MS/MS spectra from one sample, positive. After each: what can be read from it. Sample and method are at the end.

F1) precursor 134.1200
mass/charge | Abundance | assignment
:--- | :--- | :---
56.9655 | 17 | 
70.9423 | 1 | 
72.0813 | 7 | C4H10N+ loss of C2H6O2
73.0653 | 39 | C4H9O+ loss of C2H7NO
88.0760 | 1 | 
89.0601 | 7 | C4H9O2+ loss of C2H7N
90.0918 | 10 | C4H12NO+ loss of C2H4O
98.9756 | 2 | 
107.0493 | 2 | 
134.1174 | 100 | precursor
Annotation?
Likely formula C6H15NO2 ([M+H]+, ion C6H16NO2+). Elutes at 82 s.

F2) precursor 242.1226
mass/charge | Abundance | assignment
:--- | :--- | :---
69.0340 | 12 | C4H5O+
73.0289 | 32 | C3H5O2+
85.0288 | 100 | C4H5O2+
97.0285 | 86 | C5H5O2+
99.0444 | 35 | C5H7O2+
109.0286 | 20 | C6H5O2+
127.0392 | 14 | C6H7O3+
129.0543 | 60 | C6H9O3+
189.0141 | 20 | 
207.0243 | 15 | 
Identity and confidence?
Likely formula C8H16O7 ([M+NH4]+, ion C8H20NO7+). Elutes at 93 s.

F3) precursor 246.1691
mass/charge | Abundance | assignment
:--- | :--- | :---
81.0702 | 7 | C6H9+
95.0858 | 27 | C7H11+
123.0803 | 16 | C8H11O+
125.0596 | 20 | C7H9O2+
165.1276 | 9 | C11H17O+ loss of CH7NO3
169.0858 | 6 | C9H13O3+ loss of C3H11NO
175.1113 | 6 | C12H15O+ loss of H9NO3
193.1221 | 77 | C12H17O2+ loss of 2 H2O + NH3
211.1324 | 100 | C12H19O3+ loss of H2O + NH3
212.1363 | 6 | 
Identity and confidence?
Likely formula C12H20O4 ([M+NH4]+, ion C12H24NO4+). Elutes at 456 s.

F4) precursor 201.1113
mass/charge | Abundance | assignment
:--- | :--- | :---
55.0549 | 6 | C4H7+
69.0704 | 5 | C5H9+
83.0860 | 16 | C6H11+
84.9601 | 6 | 
95.0860 | 5 | C7H11+
111.0802 | 9 | C7H11O+ loss of C3H6O3
157.0861 | 5 | C8H13O3+ loss of C2H4O
161.0124 | 5 | 
167.1060 | 12 | 
201.1123 | 100 | precursor
Which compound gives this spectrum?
Composition C10H17O4+; not identified further. Elutes at 461 s.

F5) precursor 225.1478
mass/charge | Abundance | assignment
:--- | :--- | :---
59.0497 | 10 | C3H7O+
73.0653 | 60 | C4H9O+
99.0442 | 20 | C5H7O2+
137.0956 | 22 | C9H13O+ loss of C4H8O2
149.0227 | 48 | 
149.0961 | 15 | C10H13O+ loss of C3H8O2
150.0263 | 94 | 
151.0277 | 21 | 
178.0577 | 13 | 
207.1374 | 100 | C13H19O2+ loss of H2O
What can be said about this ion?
Likely formula C13H20O3 ([M+H]+, ion C13H21O3+). Elutes at 473 s.

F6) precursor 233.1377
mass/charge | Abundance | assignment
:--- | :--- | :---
97.1013 | 14 | C7H13+
107.0858 | 4 | C8H11+
111.0439 | 4 | 
125.0959 | 14 | C8H13O+
155.0695 | 4 | 
171.1010 | 6 | C9H15O3+ loss of C2H6O2
173.0805 | 8 | 
215.1271 | 100 | C11H19O4+ loss of H2O
216.1304 | 8 | 
217.1065 | 14 | 
What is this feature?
Level 3: related to the [M+H]+ ion of Azelaic acid, O=C(O)CCCCCCCC(=O)O, with +C2H4O (+44.0262 Da). Ion C11H21O5+, neutral C11H20O5. The link is tentative. Elutes at 477 s.

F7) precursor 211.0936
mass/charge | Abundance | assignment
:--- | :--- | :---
95.0859 | 38 | C7H11+
105.0334 | 52 | C7H5O+
105.0698 | 41 | C8H9+
107.0856 | 100 | C8H11+
119.0857 | 39 | C9H11+ loss of H5NaO4
133.1006 | 42 | 
135.1165 | 59 | 
149.0592 | 96 | 
175.1474 | 80 | 
211.0949 | 34 | precursor
What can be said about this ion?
Likely formula C9H16O4 ([M+Na]+, ion C9H16NaO4+). Class: Fatty Acyls. This ion alone may not settle the call. Elutes at 480 s.

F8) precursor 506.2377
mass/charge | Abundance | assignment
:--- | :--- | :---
133.0642 | 8 | C9H9O+
137.0594 | 11 | C8H9O2+
161.0589 | 8 | C10H9O2+
162.0670 | 5 | 
163.0753 | 5 | C10H11O2+
185.0956 | 5 | C13H13O+
267.1008 | 5 | C17H15O3+
277.1224 | 7 | C19H17O2+
309.1473 | 100 | C20H21O3+
310.1517 | 13 | 
What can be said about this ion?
Likely formula C26H32O9 ([M+NH4]+, ion C26H36NO9+). Elutes at 488 s.

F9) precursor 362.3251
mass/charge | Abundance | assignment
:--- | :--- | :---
74.0605 | 9 | C3H8NO+
83.0497 | 10 | C5H7O+
86.0603 | 63 | C4H8NO+
101.0600 | 9 | C5H9O2+
104.0707 | 100 | C4H10NO2+
109.1014 | 10 | C8H13+
167.0698 | 67 | 
326.3042 | 20 | C20H40NO2+ loss of 2 H2O
344.3164 | 30 | C20H42NO3+ loss of H2O
362.3250 | 53 | precursor
What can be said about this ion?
Best ion formula, uncertain: C20H44NO4+. Elutes at 489 s.

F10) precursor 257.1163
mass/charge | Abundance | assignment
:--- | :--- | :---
81.0701 | 3 | C6H9+
95.0856 | 7 | C7H11+
105.0336 | 3 | C7H5O+
131.0485 | 3 | C9H7O+
163.0749 | 11 | C10H11O2+ loss of C6H6O
197.1327 | 3 | 
213.0903 | 58 | C14H13O2+ loss of C2H4O
214.0938 | 7 | 
239.1061 | 6 | C16H15O2+ loss of H2O
257.1163 | 100 | precursor
Identity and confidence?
Composition C16H17O3+; not identified further. Elutes at 494 s.

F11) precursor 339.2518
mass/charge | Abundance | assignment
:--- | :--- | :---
81.0702 | 36 | C6H9+
85.0652 | 42 | C5H9O+
131.0854 | 37 | C10H11+
223.1482 | 41 | C17H19+
225.1284 | 32 | 
225.1641 | 26 | C17H21+
241.1580 | 100 | C17H21O+ loss of C3H14O3
249.1640 | 41 | 
259.1693 | 44 | C17H23O2+ loss of C3H12O2
267.1739 | 41 | 
Which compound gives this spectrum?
Composition C20H35O4+; not identified further. Elutes at 499 s.

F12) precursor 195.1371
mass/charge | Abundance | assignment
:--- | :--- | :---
81.0703 | 56 | C6H9+
89.0601 | 100 | 
93.0703 | 38 | C7H9+
95.0857 | 36 | C7H11+
107.0857 | 30 | C8H11+ loss of C4H8O2
113.9637 | 38 | 
121.1012 | 35 | C9H13+ loss of C3H6O2
135.1168 | 30 | C10H15+ loss of C2H4O2
177.1634 | 82 | 
195.1379 | 28 | precursor
Which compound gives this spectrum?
Composition C12H19O2+; not identified further. Elutes at 499 s.

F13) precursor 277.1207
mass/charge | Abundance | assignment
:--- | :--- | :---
105.0182 | 9 | C3H5O4+
115.0388 | 23 | C5H7O3+
129.0179 | 22 | C5H5O4+
133.0492 | 17 | C5H9O4+
139.0024 | 5 | 
157.0490 | 100 | C7H9O4+
158.0521 | 4 | 
249.0901 | 6 | C9H17N2O4S+ loss of C2H4
259.1107 | 8 | C11H19N2O3S+ loss of H2O
277.1200 | 30 | precursor
Annotation?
Best formula C11H20N2O4S as [M+H]+; not identified further. Elutes at 505 s.

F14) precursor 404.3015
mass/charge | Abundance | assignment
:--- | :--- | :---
67.0548 | 28 | C5H7+
81.0704 | 13 | C6H9+
93.0701 | 13 | C7H9+
95.0859 | 9 | C7H11+
109.1011 | 58 | C8H13+
140.0376 | 34 | 
155.1059 | 51 | C9H15O2+
173.1177 | 22 | C9H17O3+
229.1426 | 100 | C12H21O4+
277.2164 | 9 | C18H29O2+
Which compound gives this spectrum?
Likely formula C21H38O6 ([M+NH4]+, ion C21H42NO6+). Elutes at 525 s.

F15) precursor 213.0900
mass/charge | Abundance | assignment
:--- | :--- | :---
81.0703 | 11 | C6H9+
89.0599 | 17 | 
95.0857 | 12 | 
107.0490 | 32 | C7H7O+
109.1015 | 11 | 
135.0437 | 100 | C8H7O2+ loss of C6H6
139.0024 | 10 | 
141.0004 | 6 | 
195.1222 | 10 | 
213.0906 | 93 | precursor
Identity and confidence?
Likely formula C14H12O2 ([M+H]+, ion C14H13O2+). Elutes at 530 s.

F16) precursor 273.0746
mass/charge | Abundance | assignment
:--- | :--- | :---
95.0858 | 11 | 
109.1013 | 6 | 
145.0646 | 16 | C10H9O+
149.0228 | 44 | C8H5O3+
153.0177 | 100 | C7H5O4+
199.0747 | 95 | C13H11O2+ loss of C2H2O3
200.0789 | 6 | 
227.0695 | 96 | C14H11O3+ loss of CH2O2
228.0730 | 7 | 
255.0636 | 28 | 
Best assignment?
Composition C15H13O5+; not identified further. Class: Flavonoids. Elutes at 544 s.

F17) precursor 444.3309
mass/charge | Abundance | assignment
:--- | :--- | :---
57.0704 | 24 | C4H9+
89.0601 | 88 | 
100.1122 | 23 | 
121.0647 | 100 | C8H9O+
133.0855 | 53 | 
147.0802 | 12 | C10H11O+
165.0906 | 74 | C10H13O2+
233.1895 | 30 | C16H25O+
277.2143 | 40 | 
315.1802 | 42 | C16H27O6+
Which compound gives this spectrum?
Composition C24H46NO6+; not identified further. Class: Benzene and substituted derivatives. Elutes at 573 s.

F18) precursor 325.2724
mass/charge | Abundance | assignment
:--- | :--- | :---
67.0548 | 58 | C5H7+
69.0703 | 29 | C5H9+
81.0703 | 90 | C6H9+
95.0857 | 100 | C7H11+
109.1010 | 68 | C8H13+
119.0853 | 31 | C9H11+
121.1010 | 44 | C9H13+
123.1166 | 37 | C9H15+
245.2254 | 46 | C18H29+ loss of C2H8O3
263.2366 | 40 | C18H31O+ loss of C2H6O2
Annotation?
Composition C20H37O3+; not identified further. Class: Fatty Acyls. Elutes at 597 s.

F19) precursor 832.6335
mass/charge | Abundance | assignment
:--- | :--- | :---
71.0860 | 11 | C5H11+
85.1016 | 11 | C6H13+
87.0445 | 13 | C4H7O2+
89.0600 | 100 | C4H9O2+
117.0915 | 9 | C6H13O2+
133.0858 | 34 | C6H13O3+
148.1351 | 7 | 
201.8041 | 7 | 
493.3952 | 7 | 
683.6972 | 7 | 
Annotation?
Likely formula C42H86O14 ([M+NH4]+, ion C42H90NO14+). Class: Organooxygen compounds. Elutes at 696 s.
Structure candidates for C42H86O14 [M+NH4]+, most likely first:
- CCCCCCCCCCCCCCCCOCCOCCOCCOCCOCCOCCOCCOCCOCCOCCOCCOCCOCCO, p=49%
- something else, p=51%

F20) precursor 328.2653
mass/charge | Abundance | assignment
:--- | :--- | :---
75.0265 | 100 | C3H7S+
81.0703 | 3 | 
93.0369 | 33 | C3H9OS+
95.0860 | 2 | 
98.9842 | 15 | 
117.0730 | 20 | C6H13S+
121.1013 | 4 | 
242.2286 | 3 | 
286.2192 | 10 | C16H32NOS+ loss of C3H6
304.2295 | 16 | 
Which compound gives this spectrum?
Ion C19H38NOS+; neutral C19H37NOS, RDBE 2; structure open. Elutes at 718 s.

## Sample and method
The study covers: Bacteria, Fungi
Mass spectrometer: Q Exactive Plus
Study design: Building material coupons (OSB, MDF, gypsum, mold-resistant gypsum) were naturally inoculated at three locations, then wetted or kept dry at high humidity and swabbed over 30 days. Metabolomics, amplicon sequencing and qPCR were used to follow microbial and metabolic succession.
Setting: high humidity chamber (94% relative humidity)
Material: building material coupon swab
Project: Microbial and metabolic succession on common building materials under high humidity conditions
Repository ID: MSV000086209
